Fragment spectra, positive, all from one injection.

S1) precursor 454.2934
strong (>30%): 313.274 [C19H37O3+]
medium (5-30%): 282.280 [C18H36NO+] 283.284 314.275
weak (<5%): 123.115 [C9H15+] 315.278
-> Lipid: LPE 16:0 (C21H44NO7P, [M+H]+). Retention 7.0 min.

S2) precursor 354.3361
strong (>30%): 88.076 [C4H10NO+] 354.336 [precursor]
weak (<5%): 71.087 85.101 [C6H13+] 89.077 95.085 [C7H11+] 109.101 [C8H13+] 117.073
-> Ion C22H44NO2+, likely [M+H]+ of C22H43NO2; structure open. Retention 9.6 min.
Structure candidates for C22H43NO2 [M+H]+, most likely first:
1-morpholin-4-yloctadecan-1-one, CCCCCCCCCCCCCCCCCC(=O)N1CCOCC1 (0.27)
not listed (0.73)

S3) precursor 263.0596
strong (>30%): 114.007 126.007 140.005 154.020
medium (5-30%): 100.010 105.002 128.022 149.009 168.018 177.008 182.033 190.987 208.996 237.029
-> No annotation. Retention 0.7 min.

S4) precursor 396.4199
strong (>30%): 396.421 [precursor]
medium (5-30%): 130.159 [C8H20N+] 284.295 [C18H38NO+] 340.358 [C22H46NO+ (loss of C4H8)]
weak (<5%): 131.162 341.359
-> Ion C26H54NO+, likely [M+H]+ of C26H53NO; structure open. Likely class: Fatty Acyls. Retention 11.3 min.
Structure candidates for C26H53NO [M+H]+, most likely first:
N,N-dibutyloctadecanamide, CCCCCCCCCCCCCCCCCC(=O)N(CCCC)CCCC (0.24)
N,N-bis(2-methylpropyl)octadecanamide, CCCCCCCCCCCCCCCCCC(=O)N(CC(C)C)CC(C)C (0.21)
N,N-di(butan-2-yl)octadecanamide, CCCCCCCCCCCCCCCCCC(=O)N(C(C)CC)C(C)CC (0.04)
not listed (0.51)

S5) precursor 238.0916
strong (>30%): 111.006 [C5H3O3+] 139.002
medium (5-30%): 98.014 101.997 107.019 115.039 [C5H7O3+] 120.006 129.018 [C5H5O4+] 133.050 [C5H9O4+] 140.985 157.013 [C6H5O5+ (loss of C2H11NO2)] 157.049 [C7H9O4+ (loss of CH7NO3)] 177.007
weak (<5%): 68.997 [C3HO2+]
-> Ion C8H16NO7+, likely [M+NH4]+ of C8H12O7; structure open. Likely class: Carboxylic acids and derivatives. Retention 0.9 min.
Structure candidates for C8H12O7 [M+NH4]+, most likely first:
2-(2-ethoxy-2-oxoethyl)-2-hydroxybutanedioic acid, CCOC(=O)CC(O)(CC(=O)O)C(=O)O (0.24)
3-ethoxycarbonyl-3-hydroxypentanedioic acid, CCOC(=O)C(O)(CC(=O)O)CC(=O)O (0.06)
not listed (0.70)

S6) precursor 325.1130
strong (>30%): 85.029 [C4H5O2+] 97.029 [C5H5O2+] 127.038 [C6H7O3+] 145.049 [C6H9O4+] 240.085 288.108
medium (5-30%): 116.071 130.049 131.052 150.054 154.050 161.067 162.075 194.082
-> The ion is C12H21O10+. Retention 0.3 min.

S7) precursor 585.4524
strong (>30%): 585.453 [precursor]
medium (5-30%): 95.086 [C7H11+] 109.101 [C8H13+] 121.103 133.100 [C10H13+] 135.116 [C10H15+] 145.099 149.132 [C11H17+] 261.220 [C18H29O+] 307.226 [C19H31O3+] 335.258 [C21H35O3+] 493.407 [C34H53O2+ (loss of C3H8O3)] 567.441 [C37H59O4+ (loss of H2O)] 568.446
-> The ion is C37H61O5+. Likely class: Glycerolipids. Retention 9.8 min.

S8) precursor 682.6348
strong (>30%): 262.253 [C18H32N+] 280.263 [C18H34NO+] 298.276 646.616 [C42H80NO3+ (loss of 2 H2O)] 664.623 [C42H82NO4+ (loss of H2O)] 665.630
medium (5-30%): 115.087 245.223 263.235 [C18H31O+] 281.266 299.278 647.625 666.629 682.628 [precursor]
-> Ion C42H84NO5+, likely [M+H]+ of C42H83NO5; structure open. Likely class: Sphingolipids. Retention 9.9 min.

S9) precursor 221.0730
strong (>30%): 177.048 [C9H9N2S+ (loss of C2H4O)] 221.074 [precursor]
medium (5-30%): 136.022 [C7H6NS+ from *c1nc2ccccc2s1] 150.037 [C8H8NS+ (loss of C3H5NO)] 175.031 [C9H7N2S+ (loss of C2H6O)] 178.052
weak (<5%): 109.012 124.021 [C6H6NS+ (loss of C5H7NO)] 135.013 137.027 176.980
-> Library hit: 2-(4-Morpholinyl)benzothiazole; C11H12N2OS; [M+H]+; c1ccc2sc(N3CCOCC3)nc2c1. Belongs to Benzothiazoles. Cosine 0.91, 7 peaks. Retention 4.7 min.

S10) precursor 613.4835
strong (>30%): 335.258 [C21H35O3+] 613.483 [precursor]
medium (5-30%): 95.086 [C7H11+] 109.100 [C8H13+] 121.101 [C9H13+] 133.100 [C10H13+] 135.117 [C10H15+] 147.116 [C11H15+] 149.133 [C11H17+] 259.205 [C18H27O+] 261.221 [C18H29O+] 336.261 337.273 [C21H37O3+] 595.473 [C39H63O4+ (loss of H2O)]
-> Ion C39H65O5+, likely [M+H]+ of C39H64O5; structure open. Likely class: Glycerolipids. Retention 9.6 min.

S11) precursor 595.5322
strong (>30%): 313.274 [C19H37O3+] 339.290 [C21H39O3+]
medium (5-30%): 95.086 [C7H11+] 97.101 [C7H13+] 123.117 [C9H15+] 135.113 247.241 [C18H31+] 257.248 [C16H33O2+] 265.255 314.277 340.289 341.296 577.522 [C37H69O4+ (loss of H2O)] 578.528
-> Tentative composition C37H71O5+. Retention 11.0 min.

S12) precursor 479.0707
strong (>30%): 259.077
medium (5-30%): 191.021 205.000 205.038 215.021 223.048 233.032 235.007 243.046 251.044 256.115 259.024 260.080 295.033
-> Unknown. Retention 0.9 min.

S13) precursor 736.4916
strong (>30%): 120.966 164.008 [C2H8NNaO4P+] 573.485 595.472 599.504 [C37H68NaO4+] 693.443 [C37H67NaO8P+ (loss of C2H5N)] 736.492 [precursor]
medium (5-30%): 226.950 437.207 [C21H35NaO6P+] 574.492 596.476 600.509 694.450 695.444
-> Ion C39H72NNaO8P+, likely [M+Na]+ of C39H72NO8P; structure open. Likely class: Glycerophospholipids. Retention 13.1 min.

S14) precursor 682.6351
strong (>30%): 262.253 [C18H32N+] 280.263 [C18H34NO+] 298.273 [C18H36NO2+] 664.625 [C42H82NO4+ (loss of H2O)] 665.625 682.629 [precursor]
medium (5-30%): 115.086 245.226 [C18H29+] 263.236 [C18H31O+] 281.267 316.288 384.386 [C24H50NO2+] 646.614 [C42H80NO3+ (loss of 2 H2O)] 666.636
-> Ion C42H84NO5+, likely [M+H]+ of C42H83NO5; structure open. Likely class: Sphingolipids. Retention 10.0 min.

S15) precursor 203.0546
strong (>30%): 111.007 [C5H3O3+ (loss of C3H8O3)] 139.002
medium (5-30%): 68.998 [C3HO2+]
weak (<5%): 87.008 112.012 129.018 140.005 157.012
-> Ion C8H11O6+, likely [M+H]+ of C8H10O6; structure open. Likely class: Carboxylic acids and derivatives. Retention 0.9 min.
Structure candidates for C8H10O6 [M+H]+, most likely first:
Ethyl aconitate, CCOC(=O)C=C(CC(=O)O)C(=O)O (0.30)
3-ethoxycarbonylpent-2-enedioic acid, CCOC(=O)C(=CC(=O)O)CC(=O)O (0.22)
2-(3-ethoxy-3-oxopropylidene)propanedioic acid, CCOC(=O)CC=C(C(=O)O)C(=O)O (0.05)
not listed (0.43)

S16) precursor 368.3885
strong (>30%): 368.389 [precursor]
medium (5-30%): 130.158 [C8H20N+] 312.325 [C20H42NO+ (loss of C4H8)]
weak (<5%): 131.162 256.264 [C16H34NO+] 313.329
-> Ion C24H50NO+, likely [M+H]+ of C24H49NO; structure open. Likely class: Fatty Acyls. Retention 10.7 min.
Structure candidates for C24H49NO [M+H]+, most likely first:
N,N-dibutylhexadecanamide, CCCCCCCCCCCCCCCC(=O)N(CCCC)CCCC (0.29)
CCCCCCCCCCCCCCCC(=O)N(CC(C)C)CC(C)C (in silico) (0.10)
not listed (0.61)

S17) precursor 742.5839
strong (>30%): 262.253 [C18H32N+]
medium (5-30%): 233.228 [C17H29+] 250.253 [C17H32N+] 263.255 280.262 [C18H34NO+] 300.289 [C18H38NO2+] 532.510 [C35H66NO2+] 544.509 [C36H66NO2+] 545.514 562.519 [C36H68NO3+] 563.523 724.577 [C42H78NO8+ (loss of H2O)] 725.575
weak (<5%): 245.225 [C18H29+]
-> Ion C42H80NO9+, likely [M+H]+ of C42H79NO9; structure open. Likely class: Sphingolipids. Retention 10.4 min.

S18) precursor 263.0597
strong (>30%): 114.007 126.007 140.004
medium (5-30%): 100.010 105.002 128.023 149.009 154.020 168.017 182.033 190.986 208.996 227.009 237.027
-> No confident match or formula. Retention 0.7 min.

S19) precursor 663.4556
strong (>30%): 439.202 [C26H32O4P+] 495.266 [C30H40O4P+] 496.270 551.330 [C34H48O4P+] 607.394 [C38H56O4P+ (loss of C4H8)]
medium (5-30%): 440.213 497.279 552.333 608.393 663.456 [precursor]
weak (<5%): 383.136 609.398 661.542
-> Tris(2,4-di-tert-butylphenyl)phosphate, C42H63O4P, [M+H]+, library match (level 2). SMILES CC(C)(C)c1ccc(OP(=O)(Oc2ccc(C(C)(C)C)cc2C(C)(C)C)Oc2ccc(C(C)(C)C)cc2C(C)(C)C)c(C(C)(C)C)c1. Class: Organic acids and derivatives / Organic phosphoric acids and derivatives. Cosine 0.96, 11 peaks. Retention 11.8 min.

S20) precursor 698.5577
strong (>30%): 262.252 [C18H32N+]
medium (5-30%): 250.250 [C17H32N+] 263.256 280.264 [C18H34NO+] 500.483 [C34H62NO+] 518.492 [C34H64NO2+] 519.499 680.549 [C40H74NO7+ (loss of H2O)]
weak (<5%): 256.261 264.258 281.263 355.068 488.484 [C33H62NO+] 681.547
-> Ion C40H76NO8+, likely [M+H]+ of C40H75NO8; structure open. Likely class: Sphingolipids. Retention 10.1 min.

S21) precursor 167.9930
strong (>30%): 135.013 136.020 [C7H6NS+ (loss of S)] 167.993 [precursor]
medium (5-30%): 92.049 [C6H6N+ (loss of CS2)] 108.003 109.010 [C6H5S+ (loss of CHNS)] 110.017 124.021 [C6H6NS+ (loss of CS)] 134.006 [C7H4NS+ (loss of H2S)]
weak (<5%): 137.010 140.981 [C6H5S2+ (loss of HCN)]
-> Level 2: 2-Mercaptobenzothiazole | C7H5NS2 | [M+H]+ | S=c1[nH]c2ccccc2s1. (Organoheterocyclic compounds / Benzothiazoles). Retention 4.4 min.

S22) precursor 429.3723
strong (>30%): 165.091 [C10H13O2+]
medium (5-30%): 107.087 135.082 137.096 [C9H13O+] 149.093 163.110 166.093 173.131 [C13H17+] 177.093 191.106 [C12H15O2+] 201.125 205.121 [C13H17O2+] 219.136 [C14H19O2+] 429.374 [precursor]
-> The ion is C29H49O2+. Likely class: Prenol lipids. Retention 10.5 min.
Structure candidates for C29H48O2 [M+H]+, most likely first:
Cc1c(C)c2c(c(C)c1O)CCC(C)(C=CCC(C)CCCC(C)CCCC(C)C)O2 (0.26)
not listed (0.74)

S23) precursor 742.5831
strong (>30%): 262.253 [C18H32N+]
medium (5-30%): 233.227 [C17H29+] 250.251 [C17H32N+] 263.256 280.263 [C18H34NO+] 299.061 300.291 [C18H38NO2+] 359.030 532.502 544.510 [C36H66NO2+] 545.515 546.527 [C36H68NO2+] 562.521 [C36H68NO3+] 724.571 [C42H78NO8+ (loss of H2O)]
-> Ion C42H80NO9+, likely [M+H]+ of C42H79NO9; structure open. Likely class: Sphingolipids. Retention 10.5 min.

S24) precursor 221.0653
strong (>30%): 68.998 [C3HO2+] 111.007 [C5H3O3+] 115.039 [C5H7O3+] 129.018 [C5H5O4+ (loss of C3H8O3)] 133.049 [C5H9O4+ (loss of C3H4O3)] 139.002 157.049 [C7H9O4+ (loss of CH2O2 + H2O)]
medium (5-30%): 87.008 [C3H3O3+] 101.023 [C4H5O3+] 105.018 [C3H5O4+] 130.021 157.012 [C6H5O5+ (loss of C2H8O2)]
weak (<5%): 83.013 [C4H3O2+] 158.052
-> Ion C8H13O7+, likely [M+H]+ of C8H12O7; structure open. Likely class: Carboxylic acids and derivatives. Retention 0.8 min.
Structure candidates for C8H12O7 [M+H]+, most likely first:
2-(2-ethoxy-2-oxoethyl)-2-hydroxybutanedioic acid, CCOC(=O)CC(O)(CC(=O)O)C(=O)O (0.40)
Citronensauredimethylester, COC(=O)CC(O)(CC(=O)OC)C(=O)O (0.04)
3-ethoxycarbonyl-3-hydroxypentanedioic acid, CCOC(=O)C(O)(CC(=O)O)CC(=O)O (0.03)
not listed (0.53)

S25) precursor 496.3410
strong (>30%): 184.073 [C5H15NO4P+]
medium (5-30%): 104.107 [C5H14NO+] 125.000 [C2H6O4P+] 185.076 313.275 [C19H37O3+] 496.340 [precursor]
weak (<5%): 86.097 258.111 478.327 [C24H49NO6P+ (loss of H2O)] 479.331
-> [M+H]+ of LPC 16:0, C24H50NO7P (rule-based lipid annotation). Retention 7.0 min.

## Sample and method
Source given for the study: food metagenome
Mass spectrometer: maXis
Preparation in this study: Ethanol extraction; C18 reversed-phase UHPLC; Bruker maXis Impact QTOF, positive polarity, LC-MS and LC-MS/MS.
Setting: Amazon food
Extract: ethanol
Material: food
Food: Copohazu_pulp
Method: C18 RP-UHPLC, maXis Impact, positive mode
Study: UrbanizationGradient Foods
MassIVE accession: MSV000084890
